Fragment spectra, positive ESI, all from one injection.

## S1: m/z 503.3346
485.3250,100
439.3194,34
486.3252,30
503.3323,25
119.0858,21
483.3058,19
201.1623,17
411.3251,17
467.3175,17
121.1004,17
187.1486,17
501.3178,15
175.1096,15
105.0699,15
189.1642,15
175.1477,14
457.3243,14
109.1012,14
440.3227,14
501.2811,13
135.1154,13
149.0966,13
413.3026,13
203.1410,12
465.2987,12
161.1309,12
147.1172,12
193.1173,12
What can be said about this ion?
Composition C30H47O6+; not identified further. Confidence 0.96. Retention 5.7 min.
Annotated peaks: 105.0699 C8H9+; 109.1012 C8H13+; 119.0858 C9H11+; 147.1172 C11H15+; 149.0966 C10H13O+; 175.1477 C13H19+; 187.1486 C14H19+; 189.1642 C14H21+; 411.3251 C28H43O2+ loss of C2H4O4; 413.3026 C27H41O3+ loss of C3H6O3; 439.3194 C29H43O3+ loss of CH2O2 + H2O; 467.3175 C30H43O4+ loss of 2 H2O; 485.3250 C30H45O5+ loss of H2O; 503.3323 C30H47O6+ precursor

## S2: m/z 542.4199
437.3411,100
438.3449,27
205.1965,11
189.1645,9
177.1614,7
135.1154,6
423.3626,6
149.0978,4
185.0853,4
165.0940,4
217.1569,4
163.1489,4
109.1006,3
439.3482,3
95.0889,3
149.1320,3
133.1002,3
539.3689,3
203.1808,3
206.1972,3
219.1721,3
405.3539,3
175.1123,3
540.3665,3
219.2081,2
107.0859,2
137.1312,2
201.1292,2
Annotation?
C34H56NO4+; most likely C34H52O4 as [M+NH4]+. No structure assigned. Confidence 0.91. Retention 8.1 min.
Annotated peaks: 189.1645 C14H21+; 423.3626 C30H47O+ loss of C4H9NO3; 437.3411 C30H45O2+ loss of C4H11NO2

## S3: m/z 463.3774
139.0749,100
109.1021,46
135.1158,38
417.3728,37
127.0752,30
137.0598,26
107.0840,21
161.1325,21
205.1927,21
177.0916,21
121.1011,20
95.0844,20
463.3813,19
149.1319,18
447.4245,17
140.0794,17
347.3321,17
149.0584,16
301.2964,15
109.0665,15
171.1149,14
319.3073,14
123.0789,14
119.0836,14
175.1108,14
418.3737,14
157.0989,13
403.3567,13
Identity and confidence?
Composition C29H51O4+; not identified further. Confidence 0.96. Retention 8.6 min.
Annotated peaks: 127.0752 C7H11O2+; 137.0598 C8H9O2+; 139.0749 C8H11O2+; 149.1319 C11H17+; 161.1325 C12H17+; 175.1108 C12H15O+; 177.0916 C11H13O2+; 347.3321 C24H43O+ loss of C5H8O3; 403.3567 C27H47O2+ loss of C2H4O2; 417.3728 C28H49O2+ loss of CH2O2; 463.3813 C29H51O4+ precursor

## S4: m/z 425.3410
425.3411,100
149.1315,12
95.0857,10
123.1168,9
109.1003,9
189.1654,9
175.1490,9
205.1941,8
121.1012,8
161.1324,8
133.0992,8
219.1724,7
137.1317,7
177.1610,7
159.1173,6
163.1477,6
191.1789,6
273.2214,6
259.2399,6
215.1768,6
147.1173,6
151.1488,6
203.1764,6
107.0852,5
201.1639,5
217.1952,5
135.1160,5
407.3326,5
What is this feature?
Composition C29H45O2+; not identified further. Confidence 0.99. Retention 8.1 min.
Annotated peaks: 95.0857 C7H11+; 107.0852 C8H11+; 109.1003 C8H13+; 123.1168 C9H15+; 137.1317 C10H17+; 147.1173 C11H15+; 149.1315 C11H17+; 151.1488 C11H19+; 159.1173 C12H15+; 161.1324 C12H17+; 163.1477 C12H19+; 191.1789 C14H23+; 201.1639 C15H21+; 205.1941 C15H25+; 217.1952 C16H25+; 273.2214 C19H29O+ loss of C10H16O; 407.3326 C29H43O+ loss of H2O; 425.3411 C29H45O2+ precursor

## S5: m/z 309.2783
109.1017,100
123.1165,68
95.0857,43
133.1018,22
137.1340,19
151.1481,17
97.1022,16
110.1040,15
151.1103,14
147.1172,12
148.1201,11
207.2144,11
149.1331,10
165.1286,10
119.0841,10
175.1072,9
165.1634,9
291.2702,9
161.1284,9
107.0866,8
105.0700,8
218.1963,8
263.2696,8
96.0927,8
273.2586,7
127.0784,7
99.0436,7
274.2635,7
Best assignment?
Composition C20H37O2+; not identified further. Confidence 1.00. Retention 6.6 min.
Annotated peaks: 95.0857 C7H11+; 99.0436 C5H7O2+; 105.0700 C8H9+; 109.1017 C8H13+; 123.1165 C9H15+ loss of C11H22O2; 147.1172 C11H15+ loss of C9H22O2; 149.1331 C11H17+ loss of C9H20O2; 151.1481 C11H19+ loss of C9H18O2; 165.1634 C12H21+ loss of C8H16O2; 273.2586 C20H33+ loss of 2 H2O

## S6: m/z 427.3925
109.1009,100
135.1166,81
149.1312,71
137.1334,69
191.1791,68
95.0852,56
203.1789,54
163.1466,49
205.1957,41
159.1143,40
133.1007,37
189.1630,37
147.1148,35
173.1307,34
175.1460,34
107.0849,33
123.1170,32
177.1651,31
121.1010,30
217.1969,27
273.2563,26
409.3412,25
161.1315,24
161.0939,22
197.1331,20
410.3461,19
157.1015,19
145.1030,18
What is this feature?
C30H51O+; most likely C30H50O as [M+H]+. No structure assigned. Confidence 0.93. Retention 7.7 min.
Annotated peaks: 95.0852 C7H11+; 107.0849 C8H11+; 109.1009 C8H13+; 123.1170 C9H15+; 157.1015 C12H13+; 161.1315 C12H17+; 189.1630 C14H21+; 191.1791 C14H23+; 197.1331 C15H17+; 203.1789 C15H23+; 205.1957 C15H25+; 273.2563 C20H33+ loss of C10H18O

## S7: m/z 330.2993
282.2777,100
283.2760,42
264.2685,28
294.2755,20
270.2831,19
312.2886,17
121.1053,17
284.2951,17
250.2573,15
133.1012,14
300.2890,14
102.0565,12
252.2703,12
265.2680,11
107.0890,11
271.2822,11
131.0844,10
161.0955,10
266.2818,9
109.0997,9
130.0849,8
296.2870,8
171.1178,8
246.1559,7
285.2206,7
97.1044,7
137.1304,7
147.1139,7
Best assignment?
Composition C19H40NO3+; not identified further. Confidence 0.99. Retention 5.9 min.
Annotated peaks: 264.2685 C18H34N+ loss of CH6O3; 282.2777 C18H36NO+ loss of CH4O2; 284.2951 C18H38NO+ loss of CH2O2; 300.2890 C18H38NO2+ loss of CH2O; 312.2886 C19H38NO2+ loss of H2O

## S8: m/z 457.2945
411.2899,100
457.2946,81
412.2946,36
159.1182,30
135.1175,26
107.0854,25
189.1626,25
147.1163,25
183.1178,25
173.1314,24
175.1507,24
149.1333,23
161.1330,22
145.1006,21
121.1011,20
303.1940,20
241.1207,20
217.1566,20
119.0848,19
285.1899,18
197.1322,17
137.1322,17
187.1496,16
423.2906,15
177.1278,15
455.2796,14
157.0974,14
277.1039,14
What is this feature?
Composition C28H41O5+; not identified further. Confidence 0.99. Retention 5.8 min.
Annotated peaks: 107.0854 C8H11+; 119.0848 C9H11+; 137.1322 C10H17+; 147.1163 C11H15+; 149.1333 C11H17+; 161.1330 C12H17+; 173.1314 C13H17+; 177.1278 C12H17O+; 189.1626 C14H21+; 197.1322 C15H17+; 303.1940 C19H27O3+ loss of C9H14O2; 411.2899 C27H39O3+ loss of CH2O2; 457.2946 C28H41O5+ precursor
Candidates for C28H42O6 [M+H-H2O]+, with the chance of each: Ambruticin, CCC1OC(C(C)=CC(C)C=CC2C(C)C2C=CC2OC(CC(=O)O)CC(O)C2O)CC=C1C: 0.19; not listed: 0.81

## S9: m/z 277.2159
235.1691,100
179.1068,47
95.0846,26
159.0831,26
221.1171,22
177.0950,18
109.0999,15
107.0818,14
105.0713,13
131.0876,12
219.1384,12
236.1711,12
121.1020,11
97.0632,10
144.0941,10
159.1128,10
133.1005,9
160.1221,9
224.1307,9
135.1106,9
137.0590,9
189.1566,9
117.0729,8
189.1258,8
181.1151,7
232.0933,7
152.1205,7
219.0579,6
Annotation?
Composition C18H29O2+; not identified further. Confidence 0.99. Retention 6.2 min.
Annotated peaks: 95.0846 C7H11+ loss of C11H18O2; 137.0590 C8H9O2+ loss of C10H20; 179.1068 C11H15O2+ loss of C7H14; 219.1384 C14H19O2+ loss of C4H10; 235.1691 C15H23O2+ loss of C3H6
Candidates for C18H28O2 [M+H]+, with the chance of each: Bolandiol, CC12CCC3C4CCC(O)C=C4CCC3C1CCC2O: 0.24; 19-Nor-5-androstenediol, CC12CCC3C4CCC(O)CC4=CCC3C1CCC2O: 0.18; not listed: 0.58

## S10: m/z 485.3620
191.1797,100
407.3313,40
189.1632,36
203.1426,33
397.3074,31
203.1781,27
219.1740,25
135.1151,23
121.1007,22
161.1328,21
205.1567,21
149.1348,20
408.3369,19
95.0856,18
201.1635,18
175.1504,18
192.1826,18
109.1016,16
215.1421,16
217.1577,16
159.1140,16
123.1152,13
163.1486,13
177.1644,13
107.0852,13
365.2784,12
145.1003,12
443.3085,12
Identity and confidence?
Composition C31H49O4+; not identified further. Confidence 0.99. Retention 7.7 min.
Annotated peaks: 95.0856 C7H11+; 107.0852 C8H11+; 109.1016 C8H13+; 161.1328 C12H17+; 163.1486 C12H19+; 177.1644 C13H21+; 189.1632 C14H21+; 191.1797 C14H23+; 201.1635 C15H21+; 203.1426 C14H19O+; 215.1421 C15H19O+; 217.1577 C15H21O+; 219.1740 C15H23O+; 407.3313 C29H43O+ loss of C2H6O3

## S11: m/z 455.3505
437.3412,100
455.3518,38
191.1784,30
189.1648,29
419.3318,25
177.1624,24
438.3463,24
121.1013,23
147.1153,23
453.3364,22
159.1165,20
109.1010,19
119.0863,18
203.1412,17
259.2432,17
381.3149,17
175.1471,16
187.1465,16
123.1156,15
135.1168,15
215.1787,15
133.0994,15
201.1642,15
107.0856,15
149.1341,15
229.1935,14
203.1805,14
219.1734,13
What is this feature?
Composition C30H47O3+; not identified further. Confidence 1.00. Retention 7.5 min.
Annotated peaks: 107.0856 C8H11+; 109.1010 C8H13+; 119.0863 C9H11+; 159.1165 C12H15+; 175.1471 C13H19+; 191.1784 C14H23+; 201.1642 C15H21+; 215.1787 C16H23+; 219.1734 C15H23O+; 259.2432 C19H31+ loss of C11H16O3; 381.3149 C27H41O+ loss of C3H6O2; 419.3318 C30H43O+ loss of 2 H2O; 437.3412 C30H45O2+ loss of H2O; 455.3518 C30H47O3+ precursor

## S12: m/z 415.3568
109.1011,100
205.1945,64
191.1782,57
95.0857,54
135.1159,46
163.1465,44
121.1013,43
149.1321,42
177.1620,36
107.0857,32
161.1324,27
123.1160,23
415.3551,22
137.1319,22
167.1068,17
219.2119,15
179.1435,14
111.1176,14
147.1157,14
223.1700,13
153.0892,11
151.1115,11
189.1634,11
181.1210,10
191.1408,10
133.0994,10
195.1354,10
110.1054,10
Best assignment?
Composition C28H47O2+; not identified further. Confidence 1.00. Retention 8.6 min.
Annotated peaks: 95.0857 C7H11+; 107.0857 C8H11+; 109.1011 C8H13+; 111.1176 C8H15+; 123.1160 C9H15+; 137.1319 C10H17+; 147.1157 C11H15+; 149.1321 C11H17+; 151.1115 C10H15O+; 161.1324 C12H17+; 167.1068 C10H15O2+; 179.1435 C12H19O+; 189.1634 C14H21+; 205.1945 C15H25+; 223.1700 C14H23O2+ loss of C14H24

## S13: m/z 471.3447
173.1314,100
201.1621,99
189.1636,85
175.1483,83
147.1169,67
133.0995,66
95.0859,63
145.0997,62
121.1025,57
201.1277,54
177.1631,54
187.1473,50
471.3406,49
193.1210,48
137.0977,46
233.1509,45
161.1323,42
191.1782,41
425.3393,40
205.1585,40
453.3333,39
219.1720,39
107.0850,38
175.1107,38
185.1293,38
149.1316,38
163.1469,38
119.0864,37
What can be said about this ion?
Composition C30H47O4+; not identified further. Confidence 0.99. Retention 6.1 min.
Annotated peaks: 95.0859 C7H11+; 107.0850 C8H11+; 119.0864 C9H11+; 147.1169 C11H15+; 149.1316 C11H17+; 161.1323 C12H17+; 173.1314 C13H17+; 175.1107 C12H15O+; 175.1483 C13H19+; 177.1631 C13H21+; 187.1473 C14H19+; 189.1636 C14H21+; 201.1277 C14H17O+; 205.1585 C14H21O+; 425.3393 C29H45O2+ loss of CH2O2

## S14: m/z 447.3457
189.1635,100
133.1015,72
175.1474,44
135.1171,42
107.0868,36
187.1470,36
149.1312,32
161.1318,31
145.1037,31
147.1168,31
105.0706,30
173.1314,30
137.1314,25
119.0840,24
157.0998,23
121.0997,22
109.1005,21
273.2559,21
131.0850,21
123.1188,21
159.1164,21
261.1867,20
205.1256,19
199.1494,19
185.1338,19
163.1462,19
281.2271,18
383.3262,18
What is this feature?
Composition C28H47O4+; not identified further. Confidence 0.98. Retention 5.6 min.
Annotated peaks: 105.0706 C8H9+; 109.1005 C8H13+; 131.0850 C10H11+; 137.1314 C10H17+; 147.1168 C11H15+; 159.1164 C12H15+; 161.1318 C12H17+; 173.1314 C13H17+; 175.1474 C13H19+; 187.1470 C14H19+; 189.1635 C14H21+

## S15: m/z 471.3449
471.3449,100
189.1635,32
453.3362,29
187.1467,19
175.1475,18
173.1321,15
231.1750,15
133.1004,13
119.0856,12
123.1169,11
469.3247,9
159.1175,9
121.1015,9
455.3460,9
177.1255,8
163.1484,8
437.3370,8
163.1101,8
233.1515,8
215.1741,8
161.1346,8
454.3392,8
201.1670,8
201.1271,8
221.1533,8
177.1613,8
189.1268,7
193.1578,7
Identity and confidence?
Composition C30H47O4+; not identified further. Confidence 1.00. Retention 5.7 min.
Annotated peaks: 119.0856 C9H11+; 123.1169 C9H15+; 159.1175 C12H15+; 163.1484 C12H19+; 173.1321 C13H17+; 175.1475 C13H19+; 189.1268 C13H17O+; 189.1635 C14H21+; 193.1578 C13H21O+; 201.1271 C14H17O+; 221.1533 C14H21O2+; 231.1750 C16H23O+; 453.3362 C30H45O3+ loss of H2O; 471.3449 C30H47O4+ precursor

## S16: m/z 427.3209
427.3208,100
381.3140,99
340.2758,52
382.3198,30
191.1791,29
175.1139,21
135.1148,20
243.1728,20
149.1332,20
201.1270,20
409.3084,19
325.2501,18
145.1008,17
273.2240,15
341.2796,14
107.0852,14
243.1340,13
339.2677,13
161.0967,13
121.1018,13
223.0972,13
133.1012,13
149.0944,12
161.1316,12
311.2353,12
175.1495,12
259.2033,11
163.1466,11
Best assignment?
C28H43O3+; most likely C28H42O3 as [M+H]+. No structure assigned. Confidence 0.93. Retention 7.3 min.
Annotated peaks: 107.0852 C8H11+; 149.1332 C11H17+; 161.0967 C11H13O+; 161.1316 C12H17+; 191.1791 C14H23+; 201.1270 C14H17O+; 311.2353 C22H31O+ loss of C6H12O2; 339.2677 C24H35O+ loss of C4H8O2; 340.2758 C24H36O+•; 381.3140 C27H41O+ loss of CH2O2; 409.3084 C28H41O2+ loss of H2O; 427.3208 C28H43O3+ precursor
Candidates for C28H42O3 [M+H]+, with the chance of each: CC1(C)CCCC2(C)C1CCC1(C)C3CCC4(C)CCC(C(=O)O)CC4C3=CC(=O)C12: 0.15; not listed: 0.85

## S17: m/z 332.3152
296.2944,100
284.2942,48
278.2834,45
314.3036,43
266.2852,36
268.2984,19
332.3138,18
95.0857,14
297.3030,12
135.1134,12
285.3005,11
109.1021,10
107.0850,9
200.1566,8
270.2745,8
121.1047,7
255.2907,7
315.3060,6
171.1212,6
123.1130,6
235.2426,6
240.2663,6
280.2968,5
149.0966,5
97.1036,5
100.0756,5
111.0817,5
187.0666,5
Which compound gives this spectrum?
C19H42NO3+; most likely C19H41NO3 as [M+H]+. No structure assigned. Confidence 0.95. Retention 5.8 min.
Annotated peaks: 95.0857 C7H11+; 100.0756 C5H10NO+; 107.0850 C8H11+; 109.1021 C8H13+; 235.2426 C17H31+ loss of C2H11NO3; 266.2852 C18H36N+ loss of CH6O3; 268.2984 C18H38N+ loss of CH2O2 + H2O; 278.2834 C19H36N+ loss of 3 H2O; 284.2942 C18H38NO+ loss of CH4O2; 296.2944 C19H38NO+ loss of 2 H2O; 314.3036 C19H40NO2+ loss of H2O; 332.3138 C19H42NO3+ precursor

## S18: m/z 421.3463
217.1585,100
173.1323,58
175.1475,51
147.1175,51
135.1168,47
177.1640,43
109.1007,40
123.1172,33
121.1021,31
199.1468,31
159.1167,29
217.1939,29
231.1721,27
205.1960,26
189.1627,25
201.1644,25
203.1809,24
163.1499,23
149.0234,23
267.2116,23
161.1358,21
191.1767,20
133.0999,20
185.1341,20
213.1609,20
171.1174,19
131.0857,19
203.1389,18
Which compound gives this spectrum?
Composition C30H45O+; not identified further. Confidence 0.98. Retention 8.7 min.
Annotated peaks: 109.1007 C8H13+; 123.1172 C9H15+; 131.0857 C10H11+; 147.1175 C11H15+; 159.1167 C12H15+; 171.1174 C13H15+; 173.1323 C13H17+; 175.1475 C13H19+; 177.1640 C13H21+; 189.1627 C14H21+; 201.1644 C15H21+; 217.1585 C15H21O+; 217.1939 C16H25+; 267.2116 C20H27+ loss of C10H18O

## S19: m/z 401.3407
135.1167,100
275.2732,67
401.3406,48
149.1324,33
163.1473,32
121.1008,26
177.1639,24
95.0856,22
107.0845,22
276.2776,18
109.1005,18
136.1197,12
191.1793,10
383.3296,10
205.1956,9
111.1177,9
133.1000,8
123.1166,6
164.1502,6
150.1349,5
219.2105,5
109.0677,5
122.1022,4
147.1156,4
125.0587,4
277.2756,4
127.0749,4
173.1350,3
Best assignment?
Composition C27H45O2+; not identified further. Confidence 0.99. Retention 8.6 min.
Annotated peaks: 95.0856 C7H11+; 107.0845 C8H11+; 109.1005 C8H13+; 111.1177 C8H15+; 123.1166 C9H15+; 149.1324 C11H17+; 163.1473 C12H19+; 177.1639 C13H21+; 191.1793 C14H23+; 205.1956 C15H25+ loss of C12H20O2; 219.2105 C16H27+ loss of C11H18O2; 275.2732 C20H35+ loss of C7H10O2; 383.3296 C27H43O+ loss of H2O; 401.3406 C27H45O2+ precursor

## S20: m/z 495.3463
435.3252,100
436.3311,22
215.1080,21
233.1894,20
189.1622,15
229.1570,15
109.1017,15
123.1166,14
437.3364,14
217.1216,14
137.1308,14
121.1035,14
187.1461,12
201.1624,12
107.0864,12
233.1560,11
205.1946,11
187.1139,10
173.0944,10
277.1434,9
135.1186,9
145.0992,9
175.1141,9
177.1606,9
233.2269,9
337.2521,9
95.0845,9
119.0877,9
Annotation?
Composition C32H47O4+; not identified further. Confidence 0.97. Retention 8.5 min.
Annotated peaks: 95.0845 C7H11+; 107.0864 C8H11+; 109.1017 C8H13+; 123.1166 C9H15+; 205.1946 C15H25+; 217.1216 C14H17O2+; 233.1894 C16H25O+; 233.2269 C17H29+; 277.1434 C16H21O4+; 337.2521 C24H33O+ loss of C8H14O3; 435.3252 C30H43O2+ loss of C2H4O2

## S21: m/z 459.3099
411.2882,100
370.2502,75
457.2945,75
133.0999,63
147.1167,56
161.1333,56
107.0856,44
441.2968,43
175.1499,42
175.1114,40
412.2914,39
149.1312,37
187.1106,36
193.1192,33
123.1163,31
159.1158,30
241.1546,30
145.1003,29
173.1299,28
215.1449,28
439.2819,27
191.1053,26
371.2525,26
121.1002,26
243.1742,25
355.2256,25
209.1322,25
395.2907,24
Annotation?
Composition C28H43O5+; not identified further. Confidence 0.98. Retention 5.8 min.
Annotated peaks: 107.0856 C8H11+; 123.1163 C9H15+; 147.1167 C11H15+; 159.1158 C12H15+; 161.1333 C12H17+; 175.1114 C12H15O+; 187.1106 C13H15O+; 209.1322 C16H17+; 243.1742 C17H23O+; 355.2256 C23H31O3+ loss of C5H12O2; 370.2502 C24H34O3+•; 411.2882 C27H39O3+ loss of CH4O2

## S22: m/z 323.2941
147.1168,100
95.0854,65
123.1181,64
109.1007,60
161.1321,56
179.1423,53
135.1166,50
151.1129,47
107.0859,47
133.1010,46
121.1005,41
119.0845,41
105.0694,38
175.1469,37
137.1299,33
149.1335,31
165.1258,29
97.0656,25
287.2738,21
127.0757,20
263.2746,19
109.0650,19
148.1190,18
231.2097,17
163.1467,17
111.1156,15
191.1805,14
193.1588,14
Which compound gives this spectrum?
Composition C21H39O2+; not identified further. Confidence 0.97. Retention 6.7 min.
Annotated peaks: 95.0854 C7H11+; 97.0656 C6H9O+; 105.0694 C8H9+; 107.0859 C8H11+; 109.0650 C7H9O+; 109.1007 C8H13+; 119.0845 C9H11+; 127.0757 C7H11O2+ loss of C14H28; 147.1168 C11H15+ loss of C10H24O2; 161.1321 C12H17+ loss of C9H22O2; 179.1423 C12H19O+ loss of C9H20O; 193.1588 C13H21O+ loss of C8H18O; 287.2738 C21H35+ loss of 2 H2O

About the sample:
Organism: Atta texana
Mass spectrometer: maXis
Method: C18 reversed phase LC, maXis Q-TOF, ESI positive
Setting: fungus garden layer D
Extract: dichloromethane-methanol (2:1)
Material: fungus garden
Study: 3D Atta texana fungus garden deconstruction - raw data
Keywords: Atta texana, Fungus-growing Atta texana
